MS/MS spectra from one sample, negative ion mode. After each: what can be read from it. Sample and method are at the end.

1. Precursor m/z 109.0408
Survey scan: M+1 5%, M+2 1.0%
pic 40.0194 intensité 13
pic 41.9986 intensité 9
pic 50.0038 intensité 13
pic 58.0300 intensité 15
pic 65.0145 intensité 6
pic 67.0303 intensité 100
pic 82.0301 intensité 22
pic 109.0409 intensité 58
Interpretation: C5H5N2O-; most likely C5H6N2O as [M-H]-. No structure assigned. Confidence 0.99. Retention 18.8 min. Collision energy 77.
Candidates for C5H6N2O [M-H]-, with the chance of each: N-[(Z)-2-cyanoethenyl]acetamide, CC(=O)NC=CC#N (30%); N-(1-cyanoethenyl)acetamide, C=C(C#N)NC(C)=O (8%); none of these (62%)
Fragment ions: m/z 40.0194 C2H2N-; m/z 41.9986 CNO-; m/z 50.0038 C3N-; m/z 65.0145 C3HN2-; m/z 67.0303 C3H3N2-; m/z 82.0301 C4H4NO-; m/z 109.0409 C5H5N2O- (precursor)

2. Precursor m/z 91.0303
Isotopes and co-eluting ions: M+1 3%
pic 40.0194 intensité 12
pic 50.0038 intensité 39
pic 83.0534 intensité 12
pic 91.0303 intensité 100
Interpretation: Composition C5H3N2-; not identified further. Confidence 0.98. Retention 18.8 min. Collision energy 77.
Fragment ions: m/z 50.0038 C3N-; m/z 91.0303 C5H3N2- (precursor)

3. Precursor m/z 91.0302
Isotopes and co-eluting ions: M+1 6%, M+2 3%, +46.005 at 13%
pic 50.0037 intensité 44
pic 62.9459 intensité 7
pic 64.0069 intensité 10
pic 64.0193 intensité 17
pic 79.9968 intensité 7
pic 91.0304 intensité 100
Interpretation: Composition C5H3N2-; not identified further. Confidence 1.00. Retention 18.9 min. Collision energy 77.
Fragment ions: m/z 50.0037 C3N-; m/z 64.0069 C3N2-•; m/z 64.0193 C4H2N-; m/z 91.0304 C5H3N2- (precursor)

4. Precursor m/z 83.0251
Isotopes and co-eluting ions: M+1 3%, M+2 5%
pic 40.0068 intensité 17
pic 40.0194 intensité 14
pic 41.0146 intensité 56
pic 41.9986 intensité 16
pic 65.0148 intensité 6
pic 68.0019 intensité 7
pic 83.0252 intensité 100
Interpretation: Composition C3H3N2O-; not identified further. Confidence 1.00. Retention 18.8 min. Collision energy 77.
Fragment ions: m/z 40.0194 C2H2N-; m/z 41.9986 CNO-; m/z 65.0148 C3HN2-; m/z 68.0019 C2N2O-•; m/z 83.0252 C3H3N2O- (precursor)

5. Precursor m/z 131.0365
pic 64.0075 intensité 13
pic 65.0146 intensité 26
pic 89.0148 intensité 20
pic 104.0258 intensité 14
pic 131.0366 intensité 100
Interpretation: Composition C6H3N4-; not identified further. Confidence 1.00. Retention 18.8 min. Collision energy 77.
Fragment ions: m/z 64.0075 C3N2-•; m/z 65.0146 C3HN2-; m/z 131.0366 C6H3N4- (precursor)

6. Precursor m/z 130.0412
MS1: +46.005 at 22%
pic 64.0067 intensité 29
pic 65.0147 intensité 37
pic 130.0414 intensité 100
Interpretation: C7H4N3-; most likely C7H5N3 as [M-H]-. No structure assigned. Confidence 0.98. Retention 18.7 min. Collision energy 77.
Candidates for C7H5N3 [M-H]-, with the chance of each: 2-methylprop-1-ene-1,1,3-tricarbonitrile, CC(CC#N)=C(C#N)C#N (40%); 2-(1,3-dihydropyrrol-2-ylidene)propanedinitrile, N#CC(C#N)=C1CC=CN1 (8%); but-2-ene-1,1,4-tricarbonitrile, N#CCC=CC(C#N)C#N (5%); none of these (47%)
Fragment ions: m/z 64.0067 C3N2-•; m/z 65.0147 C3HN2-; m/z 130.0414 C7H4N3- (precursor)

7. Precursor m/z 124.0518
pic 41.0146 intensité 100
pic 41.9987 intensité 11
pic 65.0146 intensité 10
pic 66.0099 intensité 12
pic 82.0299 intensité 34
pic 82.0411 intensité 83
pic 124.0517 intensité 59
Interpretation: Composition C5H6N3O-; not identified further. Confidence 1.00. Retention 18.9 min. Collision energy 77.
Fragment ions: m/z 41.9987 CNO-; m/z 65.0146 C3HN2-; m/z 82.0299 C4H4NO-; m/z 82.0411 C3H4N3-; m/z 124.0517 C5H6N3O- (precursor)

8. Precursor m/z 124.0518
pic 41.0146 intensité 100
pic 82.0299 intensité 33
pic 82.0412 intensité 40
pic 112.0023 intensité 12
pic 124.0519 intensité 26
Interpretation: Composition C5H6N3O-; not identified further. Confidence 1.00. Retention 18.7 min. Collision energy 77.
Fragment ions: m/z 82.0299 C4H4NO-; m/z 82.0412 C3H4N3-; m/z 124.0519 C5H6N3O- (precursor)

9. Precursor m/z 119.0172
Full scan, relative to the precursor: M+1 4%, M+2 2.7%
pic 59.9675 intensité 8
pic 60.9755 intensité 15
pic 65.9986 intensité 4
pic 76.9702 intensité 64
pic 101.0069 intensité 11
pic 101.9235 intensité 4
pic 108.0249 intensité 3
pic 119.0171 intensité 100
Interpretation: Ion formula probably C4H7O2S-. Confidence 0.51. Retention 18.7 min. Collision energy 77.
Fragment ions: m/z 60.9755 CHOS-; m/z 76.9702 CHO2S-; m/z 101.0069 C4H5OS-; m/z 119.0171 C4H7O2S- (precursor)

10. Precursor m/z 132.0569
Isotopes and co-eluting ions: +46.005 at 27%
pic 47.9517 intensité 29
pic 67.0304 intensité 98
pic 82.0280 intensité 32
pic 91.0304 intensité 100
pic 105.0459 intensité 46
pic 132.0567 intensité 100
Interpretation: C7H6N3-; most likely C7H7N3 as [M-H]-. No structure assigned. Confidence 0.89. Retention 18.7 min. Collision energy 77.
Candidates for C7H7N3 [M-H]-, with the chance of each: 4-(1H-pyrazol-5-yl)but-3-enenitrile, N#CCC=Cc1ccn[nH]1 (14%); 4-(1H-imidazol-5-yl)but-3-enenitrile, N#CCC=Cc1cnc[nH]1 (7%); 4-(1H-imidazol-2-yl)but-3-enenitrile, N#CCC=Cc1ncc[nH]1 (6%); none of these (73%)
Fragment ions: m/z 67.0304 C3H3N2-; m/z 91.0304 C5H3N2-; m/z 105.0459 C6H5N2-; m/z 132.0567 C7H6N3- (precursor)

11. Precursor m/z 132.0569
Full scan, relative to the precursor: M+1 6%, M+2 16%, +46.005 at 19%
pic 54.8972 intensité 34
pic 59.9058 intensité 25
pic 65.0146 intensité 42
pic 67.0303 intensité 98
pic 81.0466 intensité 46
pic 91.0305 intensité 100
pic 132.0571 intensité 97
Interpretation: C7H6N3-; most likely C7H7N3 as [M-H]-. No structure assigned. Confidence 0.95. Retention 18.8 min. Collision energy 77.
Fragment ions: m/z 65.0146 C3HN2-; m/z 67.0303 C3H3N2-; m/z 91.0305 C5H3N2-; m/z 132.0571 C7H6N3- (precursor)

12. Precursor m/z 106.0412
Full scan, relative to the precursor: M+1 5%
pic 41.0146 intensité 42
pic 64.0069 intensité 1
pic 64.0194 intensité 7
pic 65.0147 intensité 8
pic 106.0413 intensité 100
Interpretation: Composition C5H4N3-; not identified further. Confidence 1.00. Retention 18.8 min. Collision energy 77.
Fragment ions: m/z 64.0194 C4H2N-; m/z 65.0147 C3HN2-; m/z 106.0413 C5H4N3- (precursor)

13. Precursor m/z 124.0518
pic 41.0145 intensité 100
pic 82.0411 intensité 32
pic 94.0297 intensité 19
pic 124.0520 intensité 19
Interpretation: C5H6N3O-; most likely C5H7N3O as [M-H]-. No structure assigned. Confidence 0.97. Retention 18.8 min. Collision energy 77.
Fragment ions: m/z 82.0411 C3H4N3-; m/z 124.0520 C5H6N3O- (precursor)

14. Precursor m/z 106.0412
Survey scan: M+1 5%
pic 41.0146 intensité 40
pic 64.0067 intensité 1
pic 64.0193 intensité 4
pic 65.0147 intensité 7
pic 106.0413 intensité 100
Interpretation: C5H4N3-; most likely C5H5N3 as [M-H]-. No structure assigned. Confidence 0.90. Retention 18.8 min. Collision energy 77.
Candidates for C5H5N3 [M-H]-, with the chance of each: 5-ethynyl-1H-imidazol-2-amine, C#Cc1cnc(N)[nH]1 (10%); CC(CC#N)=NC#N (in silico) (4%); none of these (86%)
Fragment ions: m/z 64.0193 C4H2N-; m/z 65.0147 C3HN2-; m/z 106.0413 C5H4N3- (precursor)

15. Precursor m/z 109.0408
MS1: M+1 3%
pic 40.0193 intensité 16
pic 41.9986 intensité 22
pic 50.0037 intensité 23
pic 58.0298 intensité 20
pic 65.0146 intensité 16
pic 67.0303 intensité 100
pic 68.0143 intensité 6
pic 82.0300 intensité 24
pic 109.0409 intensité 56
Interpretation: Composition C5H5N2O-; not identified further. Confidence 1.00. Retention 18.8 min. Collision energy 77.
Fragment ions: m/z 40.0193 C2H2N-; m/z 41.9986 CNO-; m/z 50.0037 C3N-; m/z 65.0146 C3HN2-; m/z 67.0303 C3H3N2-; m/z 68.0143 C3H2NO-; m/z 82.0300 C4H4NO-; m/z 109.0409 C5H5N2O- (precursor)

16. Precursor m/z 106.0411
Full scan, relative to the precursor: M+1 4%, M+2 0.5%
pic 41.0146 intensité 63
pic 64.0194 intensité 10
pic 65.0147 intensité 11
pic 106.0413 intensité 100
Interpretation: C5H4N3-; most likely C5H5N3 as [M-H]-. No structure assigned. Confidence 0.90. Retention 18.9 min. Collision energy 77.
Candidates for C5H5N3 [M-H]-, with the chance of each: 5-ethynyl-1H-imidazol-2-amine, C#Cc1cnc(N)[nH]1 (10%); CC(CC#N)=NC#N (in silico) (4%); none of these (86%)
Fragment ions: m/z 64.0194 C4H2N-; m/z 65.0147 C3HN2-; m/z 106.0413 C5H4N3- (precursor)

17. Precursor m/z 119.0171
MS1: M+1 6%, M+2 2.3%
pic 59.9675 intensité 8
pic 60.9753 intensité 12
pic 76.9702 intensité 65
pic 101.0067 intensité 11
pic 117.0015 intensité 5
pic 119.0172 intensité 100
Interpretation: Ion formula probably C4H7O2S-. Confidence 0.51. Retention 18.9 min. Collision energy 77.
Fragment ions: m/z 60.9753 CHOS-; m/z 76.9702 CHO2S-; m/z 101.0067 C4H5OS-; m/z 119.0172 C4H7O2S- (precursor)

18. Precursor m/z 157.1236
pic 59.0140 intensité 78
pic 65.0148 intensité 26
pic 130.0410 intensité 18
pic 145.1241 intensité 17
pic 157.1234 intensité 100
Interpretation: C9H17O2-; most likely C9H18O2 as [M-H]-. No structure assigned. Confidence 0.98. Retention 18.7 min. Collision energy 77.
Fragment ions: m/z 59.0140 C2H3O2-; m/z 157.1234 C9H17O2- (precursor)

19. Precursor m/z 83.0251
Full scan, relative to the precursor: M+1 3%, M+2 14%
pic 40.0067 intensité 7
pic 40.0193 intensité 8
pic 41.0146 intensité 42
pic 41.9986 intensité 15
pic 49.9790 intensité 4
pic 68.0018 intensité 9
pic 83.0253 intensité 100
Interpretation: C3H3N2O-; most likely C3H4N2O as [M-H]-. No structure assigned. Confidence 0.98. Retention 18.9 min. Collision energy 77.
Candidates for C3H4N2O [M-H]-, with the chance of each: N-cyanoacetamide, CC(=O)NC#N (31%); none of these (69%)
Fragment ions: m/z 40.0193 C2H2N-; m/z 41.9986 CNO-; m/z 68.0018 C2N2O-•; m/z 83.0253 C3H3N2O- (precursor)

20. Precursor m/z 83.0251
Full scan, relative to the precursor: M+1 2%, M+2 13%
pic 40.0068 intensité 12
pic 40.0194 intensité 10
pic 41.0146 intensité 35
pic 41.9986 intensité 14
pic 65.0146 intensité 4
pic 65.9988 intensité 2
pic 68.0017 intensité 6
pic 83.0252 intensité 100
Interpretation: Composition C3H3N2O-; not identified further. Confidence 1.00. Retention 18.8 min. Collision energy 77.
Fragment ions: m/z 40.0194 C2H2N-; m/z 41.9986 CNO-; m/z 65.0146 C3HN2-; m/z 65.9988 C3NO-; m/z 68.0017 C2N2O-•; m/z 83.0252 C3H3N2O- (precursor)

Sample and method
Instrument: Thermo Orbitrap Exploris 240
Run type: pooled QC
Sample: material: Bacterial cells
Title: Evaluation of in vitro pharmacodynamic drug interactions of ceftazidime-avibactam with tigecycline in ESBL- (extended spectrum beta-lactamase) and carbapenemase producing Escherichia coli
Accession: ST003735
